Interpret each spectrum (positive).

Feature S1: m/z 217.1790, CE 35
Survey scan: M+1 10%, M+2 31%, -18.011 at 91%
111.1169 999 C8H15+
69.0705 950 C5H9+
155.0705 256
111.0443 203
173.0806 179
89.0601 124
209.1993 87
57.0707 76 C4H9+
77.9789 76
Identity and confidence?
Likely formula C12H24O3 ([M+H]+, ion C12H25O3+). Retention time: 21.1 min.
Ranked candidates for C12H24O3 [M+H]+: 32% CC(C)C(=O)OCC(C)(C)C(O)C(C)C | 4% CCCCCC(O)CCOC(=O)C(C)C (in silico) | 4% Propanoic acid, 2-methyl-, 2-ethyl-3-hydroxyhexyl ester, CCCC(O)C(CC)COC(=O)C(C)C | 4% (2-ethyl-5-hydroxyhexyl) 2-methylpropanoate, CCC(CCC(C)O)COC(=O)C(C)C | 56% something else

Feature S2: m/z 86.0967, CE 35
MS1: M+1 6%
86.0968 999 precursor
69.0705 118 C5H9+ loss of NH3
57.0341 39
Identity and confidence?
The ion is C5H12N+. May be an in-source fragment. Retention time: 4.5 min.

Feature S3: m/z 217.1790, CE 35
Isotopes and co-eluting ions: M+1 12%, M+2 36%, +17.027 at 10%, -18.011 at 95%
69.0704 999 C5H9+
111.1168 854 C8H15+
173.0812 284
155.0705 237
89.0603 222
111.0447 186
130.0320 183
71.0860 154 C5H11+
169.0198 116
174.0151 104
Which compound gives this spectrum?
Likely formula C12H24O3 ([M+H]+, ion C12H25O3+). Retention time: 20.7 min.
Ranked candidates for C12H24O3 [M+H]+: 32% CC(C)C(=O)OCC(C)(C)C(O)C(C)C | 4% CCCCCC(O)CCOC(=O)C(C)C (in silico) | 4% Propanoic acid, 2-methyl-, 2-ethyl-3-hydroxyhexyl ester, CCCC(O)C(CC)COC(=O)C(C)C | 4% (2-ethyl-5-hydroxyhexyl) 2-methylpropanoate, CCC(CCC(C)O)COC(=O)C(C)C | 56% something else

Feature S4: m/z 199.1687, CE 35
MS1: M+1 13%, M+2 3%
69.0704 999 C5H9+
111.1170 754 C8H15+ loss of C4H8O2
74.0969 548
100.0766 325
83.0864 92 C6H11+
109.0181 77
112.9187 67
Identity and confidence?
The ion is C12H23O2+. Another ion of the same compound would help confirm this. Retention time: 20.7 min.

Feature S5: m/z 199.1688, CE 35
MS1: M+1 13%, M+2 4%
69.0704 999 C5H9+
111.1169 849 C8H15+ loss of C4H8O2
74.0968 767
100.0760 297
71.0502 91 C4H7O+
96.0141 87
128.0508 76
61.9754 75
60.9690 72
What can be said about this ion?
The ion is C12H23O2+. Another ion of the same compound would help confirm this. Retention time: 20.3 min.

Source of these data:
Species: Mus musculus
Mass spectrometer: Thermo Q Exactive Orbitrap
Genotype: wild type dam
Health: normal pregnancy (euglycemic)
Treatment: 13C-glucose infusion of dam for 3 hours
Time: embryonic day 18
Material: fetal brain
Run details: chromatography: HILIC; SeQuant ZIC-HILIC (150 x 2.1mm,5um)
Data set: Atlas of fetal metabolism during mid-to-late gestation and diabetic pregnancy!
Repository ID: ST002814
